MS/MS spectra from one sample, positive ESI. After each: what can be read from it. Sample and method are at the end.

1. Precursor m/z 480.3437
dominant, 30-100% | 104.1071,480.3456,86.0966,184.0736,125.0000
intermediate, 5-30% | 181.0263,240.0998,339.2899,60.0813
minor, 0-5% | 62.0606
Composition C24H51NO6P+; not identified further. Likely class: Glycerophospholipids. RT 6.3 min.
Peak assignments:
480.3456 = precursor
339.2899 = C21H39O3+
240.0998 = C8H19NO5P+
184.0736 = C5H15NO4P+
181.0263 = C5H10O5P+
125.0000 = C2H6O4P+
104.1071 = C5H14NO+
86.0966 = C5H12N+
60.0813 = C3H10N+

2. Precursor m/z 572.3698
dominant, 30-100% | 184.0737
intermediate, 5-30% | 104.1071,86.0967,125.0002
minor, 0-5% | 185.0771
LPC 22:4, C30H54NO7P, [M+H]+; lysophosphatidylcholine by its class-specific fragments. RT 6.4 min.
Peak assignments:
184.0737 = C5H15NO4P+
125.0002 = C2H6O4P+
104.1071 = C5H14NO+
86.0967 = C5H12N+

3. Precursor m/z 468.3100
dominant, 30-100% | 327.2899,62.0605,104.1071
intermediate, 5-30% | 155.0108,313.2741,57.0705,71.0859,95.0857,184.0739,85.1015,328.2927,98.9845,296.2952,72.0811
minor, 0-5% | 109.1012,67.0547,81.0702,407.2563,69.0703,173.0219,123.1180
Composition C22H47NO7P+; not identified further. Likely class: Glycerophospholipids. RT 6.4 min.
Peak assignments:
327.2899 = C20H39O3+
313.2741 = C19H37O3+
296.2952 = C19H38NO+
184.0739 = C5H15NO4P+
155.0108 = C3H8O5P+
109.1012 = C8H13+
104.1071 = C5H14NO+
98.9845 = H4O4P+
95.0857 = C7H11+
85.1015 = C6H13+
81.0702 = C6H9+
72.0811 = C4H10N+
71.0859 = C5H11+
67.0547 = C5H7+
62.0605 = C2H8NO+
57.0705 = C4H9+

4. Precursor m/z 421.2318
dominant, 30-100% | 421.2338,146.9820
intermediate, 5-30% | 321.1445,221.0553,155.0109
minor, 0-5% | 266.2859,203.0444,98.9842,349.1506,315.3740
Ion C18H39NaO7P+, likely [M+Na]+ of C18H39O7P; structure open. Likely class: Organic phosphoric acids and derivatives. RT 6.5 min.
Peak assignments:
421.2338 = precursor
321.1445 = C12H27NaO6P+
221.0553 = C6H15NaO5P+
203.0444 = C6H13NaO4P+
146.9820 = C2H5NaO4P+
Possible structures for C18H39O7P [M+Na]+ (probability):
Tri(butoxyethyl)phosphate, CCCCOCCOP(=O)(OCCOCCCC)OCCOCCCC: 0.17
other: 0.83

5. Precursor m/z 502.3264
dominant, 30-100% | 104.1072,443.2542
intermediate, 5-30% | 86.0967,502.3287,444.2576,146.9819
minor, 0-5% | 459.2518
Composition C24H50NNaO6P+; not identified further. Likely class: Glycerophospholipids. RT 6.5 min.
Peak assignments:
502.3287 = precursor
443.2542 = C21H41NaO6P+ loss of C3H9N
146.9819 = C2H5NaO4P+
104.1072 = C5H14NO+
86.0967 = C5H12N+

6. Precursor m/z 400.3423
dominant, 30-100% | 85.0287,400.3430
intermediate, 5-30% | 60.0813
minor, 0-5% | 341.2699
Composition C23H46NO4+; not identified further. RT 6.5 min.
Peak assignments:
400.3430 = precursor
341.2699 = C20H37O4+ loss of C3H9N
85.0287 = C4H5O2+
60.0813 = C3H10N+

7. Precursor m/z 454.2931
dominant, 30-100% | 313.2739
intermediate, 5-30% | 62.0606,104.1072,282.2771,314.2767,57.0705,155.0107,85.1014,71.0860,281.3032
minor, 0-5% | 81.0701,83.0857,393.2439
Level 3: LPE 16:0 | C21H44NO7P | [M+H]+. RT 6.5 min.
Peak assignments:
313.2739 = C19H37O3+
155.0107 = C3H8O5P+
85.1014 = C6H13+
71.0860 = C5H11+
62.0606 = C2H8NO+
57.0705 = C4H9+

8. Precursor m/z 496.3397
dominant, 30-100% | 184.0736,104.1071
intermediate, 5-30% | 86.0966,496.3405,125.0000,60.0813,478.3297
LPC 16:0, C24H50NO7P, [M+H]+; lysophosphatidylcholine by its class-specific fragments. Branching and the place of the chain on the backbone are not determined. RT 6.5 min.
Peak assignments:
496.3405 = precursor
478.3297 = C24H49NO6P+ loss of H2O
184.0736 = C5H15NO4P+
125.0000 = C2H6O4P+
104.1071 = C5H14NO+
86.0966 = C5H12N+
60.0813 = C3H10N+

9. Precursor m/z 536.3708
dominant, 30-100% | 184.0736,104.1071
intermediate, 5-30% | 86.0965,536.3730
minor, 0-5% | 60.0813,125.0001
Lipid: LPC 19:1 (C27H54NO7P, [M+H]+). RT 6.6 min.
Peak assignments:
536.3730 = precursor
184.0736 = C5H15NO4P+
104.1071 = C5H14NO+
86.0965 = C5H12N+
60.0813 = C3H10N+

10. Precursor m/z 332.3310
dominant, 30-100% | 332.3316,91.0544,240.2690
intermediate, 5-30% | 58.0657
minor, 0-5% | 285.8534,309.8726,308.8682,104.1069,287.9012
[M]+ of C23H42N: Benzyl-dimethyl-tetradecylammonium, CCCCCCCCCCCCCC[N+](C)(C)Cc1ccccc1, or an isomer much like it. Likely class: Benzene and substituted derivatives. RT 6.6 min.
Peak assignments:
332.3316 = precursor
240.2690 = C16H34N+ loss of C7H8
91.0544 = C7H7+
58.0657 = C3H8N+
Possible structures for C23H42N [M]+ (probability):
Benzyl-dimethyl-tetradecylammonium, CCCCCCCCCCCCCC[N+](C)(C)Cc1ccccc1: 0.95
other: 0.05

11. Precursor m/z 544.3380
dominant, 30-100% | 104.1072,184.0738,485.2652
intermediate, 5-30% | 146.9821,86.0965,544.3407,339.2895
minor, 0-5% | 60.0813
Level 3: C26H52NO7P | [M+Na]+ | LPC 18:1 or isomer. (lysophosphatidylcholine). RT 6.6 min.
Peak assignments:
544.3407 = precursor
339.2895 = C21H39O3+
146.9821 = C2H5NaO4P+
104.1072 = C5H14NO+
86.0965 = C5H12N+

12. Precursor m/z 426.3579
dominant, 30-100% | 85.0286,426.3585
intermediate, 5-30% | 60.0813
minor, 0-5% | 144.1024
Fragments are those of a acylcarnitine. Mass fits CAR 18:1, C25H47NO4, as [M+H]+. Double-bond position and branching are not determined. RT 6.6 min.
Peak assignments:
426.3585 = precursor
144.1024 = C7H14NO2+
85.0286 = C4H5O2+
60.0813 = C3H10N+

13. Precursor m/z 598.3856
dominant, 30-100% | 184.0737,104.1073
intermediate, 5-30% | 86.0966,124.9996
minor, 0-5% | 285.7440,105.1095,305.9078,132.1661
LPC 24:5, C32H56NO7P, [M+H]+; lysophosphatidylcholine by its class-specific fragments. The chain is known only by its carbons and double bonds. RT 6.6 min.
Peak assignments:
184.0737 = C5H15NO4P+
124.9996 = C2H6O4P+
104.1073 = C5H14NO+
86.0966 = C5H12N+

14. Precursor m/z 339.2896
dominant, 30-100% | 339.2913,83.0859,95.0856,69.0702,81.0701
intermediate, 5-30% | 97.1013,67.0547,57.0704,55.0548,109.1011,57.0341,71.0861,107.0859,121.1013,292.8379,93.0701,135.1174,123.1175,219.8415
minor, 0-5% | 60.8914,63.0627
Ion C21H39O3+, likely [M+H-H2O]+ of C21H40O4; structure open. Likely class: Glycerolipids. RT 6.7 min.
Peak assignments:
339.2913 = precursor
135.1174 = C10H15+
123.1175 = C9H15+
121.1013 = C9H13+
109.1011 = C8H13+
107.0859 = C8H11+
97.1013 = C7H13+
95.0856 = C7H11+
93.0701 = C7H9+
83.0859 = C6H11+
81.0701 = C6H9+
71.0861 = C5H11+
69.0702 = C5H9+
67.0547 = C5H7+
57.0704 = C4H9+
57.0341 = C3H5O+
55.0548 = C4H7+

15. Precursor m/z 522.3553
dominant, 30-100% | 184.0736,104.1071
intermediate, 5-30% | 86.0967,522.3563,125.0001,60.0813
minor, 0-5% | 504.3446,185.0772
lysophosphatidylcholine; LPC 18:1; C26H52NO7P; [M+H]+. RT 6.7 min.
Peak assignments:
522.3563 = precursor
504.3446 = C26H51NO6P+ loss of H2O
184.0736 = C5H15NO4P+
125.0001 = C2H6O4P+
104.1071 = C5H14NO+
86.0967 = C5H12N+
60.0813 = C3H10N+

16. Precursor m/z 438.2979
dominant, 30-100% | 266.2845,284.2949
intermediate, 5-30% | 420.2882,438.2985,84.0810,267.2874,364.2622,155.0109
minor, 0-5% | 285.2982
Lipid LPE O-16:1 (C21H44NO6P, [M+H]+), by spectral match. (ether lysophosphatidylethanolamine). RT 6.7 min.
Peak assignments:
438.2985 = precursor
420.2882 = C21H43NO5P+ loss of H2O
364.2622 = C18H39NO4P+ loss of C3H6O2
284.2949 = C18H38NO+
266.2845 = C18H36N+
155.0109 = C3H8O5P+
84.0810 = C5H10N+

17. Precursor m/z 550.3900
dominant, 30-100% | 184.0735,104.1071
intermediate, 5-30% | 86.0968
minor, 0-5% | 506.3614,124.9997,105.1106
Composition C28H57NO7P+; not identified further. Likely class: Glycerophospholipids. RT 6.8 min.
Peak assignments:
506.3614 = C26H53NO6P+ loss of C2H4O
184.0735 = C5H15NO4P+
104.1071 = C5H14NO+
86.0968 = C5H12N+

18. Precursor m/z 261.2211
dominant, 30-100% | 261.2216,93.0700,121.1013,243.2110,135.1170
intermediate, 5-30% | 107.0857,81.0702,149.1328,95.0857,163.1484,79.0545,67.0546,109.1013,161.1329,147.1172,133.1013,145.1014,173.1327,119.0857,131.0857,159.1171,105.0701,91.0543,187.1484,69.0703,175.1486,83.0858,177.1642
Composition C18H29O+; not identified further. RT 6.8 min.
Peak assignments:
261.2216 = precursor
243.2110 = C18H27+ loss of H2O
187.1484 = C14H19+ loss of C4H10O
177.1642 = C13H21+ loss of C5H8O
175.1486 = C13H19+ loss of C5H10O
173.1327 = C13H17+ loss of C5H12O
163.1484 = C12H19+ loss of C6H10O
161.1329 = C12H17+
159.1171 = C12H15+
149.1328 = C11H17+
147.1172 = C11H15+
145.1014 = C11H13+
135.1170 = C10H15+
133.1013 = C10H13+
131.0857 = C10H11+
121.1013 = C9H13+
119.0857 = C9H11+
109.1013 = C8H13+
107.0857 = C8H11+
105.0701 = C8H9+
95.0857 = C7H11+
93.0700 = C7H9+
91.0543 = C7H7+
83.0858 = C6H11+
81.0702 = C6H9+
79.0545 = C6H7+
69.0703 = C5H9+
67.0546 = C5H7+

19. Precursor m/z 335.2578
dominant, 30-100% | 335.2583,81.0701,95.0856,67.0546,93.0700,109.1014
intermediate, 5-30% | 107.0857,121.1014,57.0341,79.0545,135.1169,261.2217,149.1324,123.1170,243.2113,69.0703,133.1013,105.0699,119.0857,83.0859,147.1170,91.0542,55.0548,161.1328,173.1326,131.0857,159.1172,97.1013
Composition C21H35O3+; not identified further. RT 6.8 min.
Peak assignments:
335.2583 = precursor
261.2217 = C18H29O+ loss of C3H6O2
243.2113 = C18H27+ loss of C3H8O3
173.1326 = C13H17+
161.1328 = C12H17+
159.1172 = C12H15+
149.1324 = C11H17+
147.1170 = C11H15+
135.1169 = C10H15+
133.1013 = C10H13+
131.0857 = C10H11+
123.1170 = C9H15+
121.1014 = C9H13+
119.0857 = C9H11+
109.1014 = C8H13+
107.0857 = C8H11+
105.0699 = C8H9+
97.1013 = C7H13+
95.0856 = C7H11+
93.0700 = C7H9+
91.0542 = C7H7+
83.0859 = C6H11+
81.0701 = C6H9+
79.0545 = C6H7+
69.0703 = C5H9+
67.0546 = C5H7+
57.0341 = C3H5O+
55.0548 = C4H7+

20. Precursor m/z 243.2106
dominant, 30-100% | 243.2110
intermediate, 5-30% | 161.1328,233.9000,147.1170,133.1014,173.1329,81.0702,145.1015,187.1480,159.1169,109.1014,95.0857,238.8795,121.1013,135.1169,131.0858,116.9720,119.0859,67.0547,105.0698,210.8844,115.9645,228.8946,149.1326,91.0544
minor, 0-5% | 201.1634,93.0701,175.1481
Composition C18H27+; not identified further. RT 6.8 min.
Peak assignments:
243.2110 = precursor
201.1634 = C15H21+ loss of C3H6
187.1480 = C14H19+ loss of C4H8
175.1481 = C13H19+ loss of C5H8
173.1329 = C13H17+ loss of C5H10
161.1328 = C12H17+ loss of C6H10
159.1169 = C12H15+ loss of C6H12
149.1326 = C11H17+ loss of C7H10
147.1170 = C11H15+ loss of C7H12
145.1015 = C11H13+ loss of C7H14
135.1169 = C10H15+
133.1014 = C10H13+
131.0858 = C10H11+
121.1013 = C9H13+
119.0859 = C9H11+
109.1014 = C8H13+
105.0698 = C8H9+
95.0857 = C7H11+
93.0701 = C7H9+
91.0544 = C7H7+
81.0702 = C6H9+
67.0547 = C5H7+

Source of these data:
Organism: Mus musculus
Instrument: Q Exactive
Study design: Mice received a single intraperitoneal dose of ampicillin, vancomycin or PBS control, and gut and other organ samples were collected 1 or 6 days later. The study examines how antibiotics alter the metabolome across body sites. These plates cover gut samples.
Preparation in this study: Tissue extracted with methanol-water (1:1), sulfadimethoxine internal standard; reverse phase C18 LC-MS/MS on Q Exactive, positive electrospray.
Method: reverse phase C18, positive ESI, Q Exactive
Extract: methanol-water (1:1)
Dataset: ABX 3D Mouse Plates 1-16
Keywords: 3DMouse
Accession: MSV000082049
